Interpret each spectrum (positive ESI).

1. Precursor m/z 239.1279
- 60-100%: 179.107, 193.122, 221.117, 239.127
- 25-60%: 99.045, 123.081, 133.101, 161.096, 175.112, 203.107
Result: Composition C13H19O4+; not identified further. Estimated probability 1.00. Observed at 312 s.
Annotated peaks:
  m/z 239.127 C13H19O4+ precursor
  m/z 221.117 C13H17O3+ (loss of H2O)
  m/z 203.107 C13H15O2+ (loss of 2 H2O)
  m/z 193.122 C12H17O2+ (loss of CH2O2)
  m/z 179.107 C11H15O2+ (loss of C2H4O2)
  m/z 175.112 C12H15O+ (loss of CH2O2 + H2O)
  m/z 161.096 C11H13O+ (loss of C2H6O3)
  m/z 133.101 C10H13+
  m/z 99.045 C5H7O2+

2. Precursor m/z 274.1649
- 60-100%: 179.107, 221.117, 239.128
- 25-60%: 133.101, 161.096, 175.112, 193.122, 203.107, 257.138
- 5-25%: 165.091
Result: Composition C13H24NO5+; not identified further. Estimated probability 1.00. Observed at 309 s.
Annotated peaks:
  m/z 257.138 C13H21O5+ (loss of NH3)
  m/z 239.128 C13H19O4+ (loss of H2O + NH3)
  m/z 221.117 C13H17O3+ (loss of 2 H2O + NH3)
  m/z 203.107 C13H15O2+ (loss of H9NO3)
  m/z 193.122 C12H17O2+ (loss of CH7NO3)
  m/z 179.107 C11H15O2+ (loss of C2H9NO3)
  m/z 175.112 C12H15O+ (loss of CH9NO4)
  m/z 165.091 C10H13O2+
  m/z 161.096 C11H13O+
  m/z 133.101 C10H13+

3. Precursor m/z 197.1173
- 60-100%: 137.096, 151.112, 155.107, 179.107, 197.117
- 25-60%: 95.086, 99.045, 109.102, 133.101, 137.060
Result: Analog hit: 5-(6-Methyl-6-hydroxyheptyl)furan-2(5H)-one | CC(C)(O)CCCCCC1C=CC(=O)O1 | [M+H-H2O]+ | delta +1.9793 | +O -CH2. Ion formula C11H17O3+. The formula is firmer than the structure. Observed at 303 s.
Annotated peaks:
  m/z 197.117 C11H17O3+ precursor
  m/z 179.107 C11H15O2+ (loss of H2O)
  m/z 151.112 C10H15O+ (loss of CH2O2)
  m/z 137.096 C9H13O+ (loss of C2H4O2)
  m/z 137.060 C8H9O2+ (loss of C3H8O)
  m/z 133.101 C10H13+ (loss of CH2O2 + H2O)
  m/z 109.102 C8H13+ (loss of C3H4O3)
  m/z 99.045 C5H7O2+ (loss of C6H10O)
  m/z 95.086 C7H11+

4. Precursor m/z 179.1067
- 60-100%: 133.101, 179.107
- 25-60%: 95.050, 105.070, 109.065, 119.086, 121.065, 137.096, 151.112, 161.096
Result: Composition C11H15O2+; not identified further. Estimated probability 1.00. Observed at 306 s.
Annotated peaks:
  m/z 179.107 C11H15O2+ precursor
  m/z 161.096 C11H13O+ (loss of H2O)
  m/z 151.112 C10H15O+ (loss of CO)
  m/z 137.096 C9H13O+ (loss of C2H2O)
  m/z 133.101 C10H13+ (loss of CH2O2)
  m/z 121.065 C8H9O+ (loss of C3H6O)
  m/z 119.086 C9H11+ (loss of C2H4O2)
  m/z 109.065 C7H9O+ (loss of C4H6O)
  m/z 105.070 C8H9+ (loss of C3H6O2)
  m/z 95.050 C6H7O+ (loss of C5H8O)

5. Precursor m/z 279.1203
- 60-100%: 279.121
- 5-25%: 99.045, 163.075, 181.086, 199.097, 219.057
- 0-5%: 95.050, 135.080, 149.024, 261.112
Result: C13H20NaO5+; most likely C13H20O5 as [M+Na]+. No structure assigned. Estimated probability 0.95. Observed at 305 s.
Annotated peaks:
  m/z 279.121 C13H20NaO5+ precursor
  m/z 199.097 C10H15O4+ (loss of C3H5NaO)
  m/z 181.086 C10H13O3+ (loss of C3H7NaO2)
  m/z 163.075 C10H11O2+
  m/z 149.024 C8H5O3+
  m/z 99.045 C5H7O2+
  m/z 95.050 C6H7O+

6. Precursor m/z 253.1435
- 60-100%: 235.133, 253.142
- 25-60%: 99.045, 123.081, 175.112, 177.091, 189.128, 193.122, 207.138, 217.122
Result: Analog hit: artemisinin | CC1CCC2C(C)C(=O)OC3OC4(C)CCC1C32OO4 | [M+H-H2O]+ | delta -12.0000 | -C. Ion formula C14H21O4+. The link is tentative. Observed at 309 s.
Annotated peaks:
  m/z 253.142 C14H21O4+ precursor
  m/z 235.133 C14H19O3+ (loss of H2O)
  m/z 217.122 C14H17O2+ (loss of 2 H2O)
  m/z 207.138 C13H19O2+ (loss of CH2O2)
  m/z 193.122 C12H17O2+ (loss of C2H4O2)
  m/z 189.128 C13H17O+ (loss of CH2O2 + H2O)
  m/z 177.091 C11H13O2+ (loss of C3H8O2)
  m/z 175.112 C12H15O+ (loss of C2H6O3)
  m/z 99.045 C5H7O2+

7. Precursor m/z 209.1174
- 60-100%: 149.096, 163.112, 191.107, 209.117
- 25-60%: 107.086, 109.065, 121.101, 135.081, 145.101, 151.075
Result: Level 3: related to the [M+H-H2O]+ ion of 5-(6-Methyl-6-hydroxyheptyl)furan-2(5H)-one, CC(C)(O)CCCCCC1C=CC(=O)O1, with +O -H2 (+13.9793 Da). Ion formula C12H17O3+. The link is tentative. Observed at 301 s.
Annotated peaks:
  m/z 209.117 C12H17O3+ precursor
  m/z 191.107 C12H15O2+ (loss of H2O)
  m/z 163.112 C11H15O+ (loss of CH2O2)
  m/z 149.096 C10H13O+ (loss of C2H4O2)
  m/z 109.065 C7H9O+
  m/z 107.086 C8H11+

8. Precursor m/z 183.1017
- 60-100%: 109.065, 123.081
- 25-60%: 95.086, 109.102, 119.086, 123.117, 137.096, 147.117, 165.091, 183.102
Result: Composition C10H15O3+; not identified further. Estimated probability 0.99. Observed at 302 s.
Annotated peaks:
  m/z 183.102 C10H15O3+ precursor
  m/z 165.091 C10H13O2+ (loss of H2O)
  m/z 137.096 C9H13O+ (loss of CH2O2)
  m/z 119.086 C9H11+ (loss of CH2O2 + H2O)
  m/z 109.102 C8H13+ (loss of C2H2O3)
  m/z 109.065 C7H9O+ (loss of C3H6O2)
  m/z 95.086 C7H11+ (loss of C3H4O3)

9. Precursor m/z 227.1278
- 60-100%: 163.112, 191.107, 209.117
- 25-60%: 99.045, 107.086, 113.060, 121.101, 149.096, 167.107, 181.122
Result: C12H19O4+; most likely C12H18O4 as [M+H]+. No structure assigned. Estimated probability 0.95. Observed at 307 s.
Annotated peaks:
  m/z 209.117 C12H17O3+ (loss of H2O)
  m/z 191.107 C12H15O2+ (loss of 2 H2O)
  m/z 181.122 C11H17O2+ (loss of CH2O2)
  m/z 167.107 C10H15O2+ (loss of C2H4O2)
  m/z 163.112 C11H15O+ (loss of CH2O2 + H2O)
  m/z 149.096 C10H13O+ (loss of C2H6O3)
  m/z 113.060 C6H9O2+
  m/z 107.086 C8H11+
  m/z 99.045 C5H7O2+

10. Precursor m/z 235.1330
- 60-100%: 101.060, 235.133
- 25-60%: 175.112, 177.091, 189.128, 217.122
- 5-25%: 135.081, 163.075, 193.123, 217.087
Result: Composition C14H19O3+; not identified further. Estimated probability 1.00. Observed at 310 s.
Annotated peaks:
  m/z 235.133 C14H19O3+ precursor
  m/z 217.122 C14H17O2+ (loss of H2O)
  m/z 193.123 C12H17O2+ (loss of C2H2O)
  m/z 189.128 C13H17O+ (loss of CH2O2)
  m/z 177.091 C11H13O2+ (loss of C3H6O)
  m/z 175.112 C12H15O+ (loss of C2H4O2)
  m/z 163.075 C10H11O2+ (loss of C4H8O)
  m/z 101.060 C5H9O2+

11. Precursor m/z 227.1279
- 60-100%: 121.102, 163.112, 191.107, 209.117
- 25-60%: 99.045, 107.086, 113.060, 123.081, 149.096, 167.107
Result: C12H19O4+; most likely C12H18O4 as [M+H]+. No structure assigned. Estimated probability 0.94. Observed at 301 s.
Annotated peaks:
  m/z 209.117 C12H17O3+ (loss of H2O)
  m/z 191.107 C12H15O2+ (loss of 2 H2O)
  m/z 167.107 C10H15O2+ (loss of C2H4O2)
  m/z 163.112 C11H15O+ (loss of CH2O2 + H2O)
  m/z 149.096 C10H13O+ (loss of C2H6O3)
  m/z 113.060 C6H9O2+
  m/z 107.086 C8H11+
  m/z 99.045 C5H7O2+

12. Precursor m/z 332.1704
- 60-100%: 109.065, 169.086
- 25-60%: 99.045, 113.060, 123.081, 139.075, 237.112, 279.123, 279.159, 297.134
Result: C15H26NO7+; most likely C15H22O7 as [M+NH4]+. No structure assigned. Estimated probability 0.96. Observed at 308 s.
Annotated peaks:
  m/z 297.134 C15H21O6+ (loss of H2O + NH3)
  m/z 279.123 C15H19O5+ (loss of 2 H2O + NH3)
  m/z 237.112 C13H17O4+ (loss of C2H9NO3)
  m/z 169.086 C9H13O3+
  m/z 139.075 C8H11O2+
  m/z 113.060 C6H9O2+
  m/z 109.065 C7H9O+
  m/z 99.045 C5H7O2+

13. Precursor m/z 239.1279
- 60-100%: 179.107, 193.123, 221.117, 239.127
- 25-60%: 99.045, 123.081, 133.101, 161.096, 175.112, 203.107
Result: Composition C13H19O4+; not identified further. Estimated probability 1.00. Observed at 305 s.
Annotated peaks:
  m/z 239.127 C13H19O4+ precursor
  m/z 221.117 C13H17O3+ (loss of H2O)
  m/z 203.107 C13H15O2+ (loss of 2 H2O)
  m/z 193.123 C12H17O2+ (loss of CH2O2)
  m/z 179.107 C11H15O2+ (loss of C2H4O2)
  m/z 175.112 C12H15O+ (loss of CH2O2 + H2O)
  m/z 161.096 C11H13O+ (loss of C2H6O3)
  m/z 133.101 C10H13+
  m/z 99.045 C5H7O2+

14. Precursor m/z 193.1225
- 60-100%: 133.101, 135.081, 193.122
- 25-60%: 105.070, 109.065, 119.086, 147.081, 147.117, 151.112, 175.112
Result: Composition C12H17O2+; not identified further. Estimated probability 1.00. Observed at 308 s.
Annotated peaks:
  m/z 193.122 C12H17O2+ precursor
  m/z 175.112 C12H15O+ (loss of H2O)
  m/z 151.112 C10H15O+ (loss of C2H2O)
  m/z 147.117 C11H15+ (loss of CH2O2)
  m/z 147.081 C10H11O+ (loss of C2H6O)
  m/z 133.101 C10H13+ (loss of C2H4O2)
  m/z 119.086 C9H11+ (loss of C3H6O2)
  m/z 109.065 C7H9O+ (loss of C5H8O)
  m/z 105.070 C8H9+ (loss of C4H8O2)

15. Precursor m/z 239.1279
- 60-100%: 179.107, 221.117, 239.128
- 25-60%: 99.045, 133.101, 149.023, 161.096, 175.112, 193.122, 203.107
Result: Composition C13H19O4+; not identified further. Estimated probability 1.00. Observed at 299 s.
Annotated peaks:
  m/z 239.128 C13H19O4+ precursor
  m/z 221.117 C13H17O3+ (loss of H2O)
  m/z 203.107 C13H15O2+ (loss of 2 H2O)
  m/z 193.122 C12H17O2+ (loss of CH2O2)
  m/z 179.107 C11H15O2+ (loss of C2H4O2)
  m/z 175.112 C12H15O+ (loss of CH2O2 + H2O)
  m/z 161.096 C11H13O+ (loss of C2H6O3)
  m/z 133.101 C10H13+
  m/z 99.045 C5H7O2+

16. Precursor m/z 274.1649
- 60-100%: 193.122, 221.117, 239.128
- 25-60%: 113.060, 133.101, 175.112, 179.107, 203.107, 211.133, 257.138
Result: C13H24NO5+; most likely C13H20O5 as [M+NH4]+. No structure assigned. Estimated probability 0.96. Observed at 303 s.
Annotated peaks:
  m/z 239.128 C13H19O4+ (loss of H2O + NH3)
  m/z 221.117 C13H17O3+ (loss of 2 H2O + NH3)
  m/z 211.133 C12H19O3+ (loss of CH5NO2)
  m/z 203.107 C13H15O2+ (loss of H9NO3)
  m/z 193.122 C12H17O2+ (loss of CH7NO3)
  m/z 179.107 C11H15O2+ (loss of C2H9NO3)
  m/z 175.112 C12H15O+ (loss of CH9NO4)
  m/z 133.101 C10H13+
  m/z 113.060 C6H9O2+
Possible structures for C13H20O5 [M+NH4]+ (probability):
  CC1CC(C)(C2OC(=O)C(C)C(O)C2C)OC1=O 37%
  CC(=O)C1(C)CC2(O)CC(C)(C(C)=O)OC2(C)O1 8%
  none of these 55%

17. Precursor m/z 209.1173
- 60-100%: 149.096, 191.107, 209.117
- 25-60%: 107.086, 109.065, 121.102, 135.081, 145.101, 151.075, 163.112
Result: Composition C12H17O3+; not identified further. Estimated probability 1.00. Observed at 306 s.
Annotated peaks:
  m/z 209.117 C12H17O3+ precursor
  m/z 191.107 C12H15O2+ (loss of H2O)
  m/z 163.112 C11H15O+ (loss of CH2O2)
  m/z 151.075 C9H11O2+ (loss of C3H6O)
  m/z 149.096 C10H13O+ (loss of C2H4O2)
  m/z 145.101 C11H13+ (loss of CH2O2 + H2O)
  m/z 109.065 C7H9O+
  m/z 107.086 C8H11+

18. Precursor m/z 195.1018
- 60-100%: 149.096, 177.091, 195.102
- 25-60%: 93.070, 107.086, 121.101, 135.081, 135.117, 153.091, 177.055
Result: Composition C11H15O3+; not identified further. Estimated probability 1.00. Observed at 305 s.
Annotated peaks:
  m/z 195.102 C11H15O3+ precursor
  m/z 177.091 C11H13O2+ (loss of H2O)
  m/z 153.091 C9H13O2+ (loss of C2H2O)
  m/z 149.096 C10H13O+ (loss of CH2O2)
  m/z 107.086 C8H11+ (loss of C3H4O3)
  m/z 93.070 C7H9+

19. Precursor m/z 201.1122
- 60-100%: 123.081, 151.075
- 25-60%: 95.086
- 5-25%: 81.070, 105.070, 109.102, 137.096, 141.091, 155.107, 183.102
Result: C10H17O4+; most likely C10H16O4 as [M+H]+. No structure assigned. Estimated probability 0.87. Observed at 307 s.
Annotated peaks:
  m/z 183.102 C10H15O3+ (loss of H2O)
  m/z 155.107 C9H15O2+ (loss of CH2O2)
  m/z 151.075 C9H11O2+ (loss of CH6O2)
  m/z 141.091 C8H13O2+ (loss of C2H4O2)
  m/z 137.096 C9H13O+ (loss of CH2O2 + H2O)
  m/z 109.102 C8H13+ (loss of C2H4O4)
  m/z 105.070 C8H9+ (loss of C2H8O4)
  m/z 95.086 C7H11+
  m/z 81.070 C6H9+

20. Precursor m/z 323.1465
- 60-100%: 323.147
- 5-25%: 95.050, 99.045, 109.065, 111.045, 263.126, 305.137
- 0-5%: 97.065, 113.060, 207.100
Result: Composition C15H24NaO6+; not identified further. Estimated probability 0.91. Observed at 312 s.
Annotated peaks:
  m/z 323.147 C15H24NaO6+ precursor
  m/z 305.137 C15H22NaO5+ (loss of H2O)
  m/z 263.126 C13H20NaO4+ (loss of C2H4O2)
  m/z 207.100 C10H16NaO3+
  m/z 113.060 C6H9O2+
  m/z 111.045 C6H7O2+
  m/z 109.065 C7H9O+
  m/z 99.045 C5H7O2+
  m/z 97.065 C6H9O+
  m/z 95.050 C6H7O+

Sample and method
Study organism: Lingulodinium
Mass spectrometer: Q Exactive
Material: sea spray aerosol (PPL extracted)
Method: positive mode
Setting: coastal pier, red tide bloom
Data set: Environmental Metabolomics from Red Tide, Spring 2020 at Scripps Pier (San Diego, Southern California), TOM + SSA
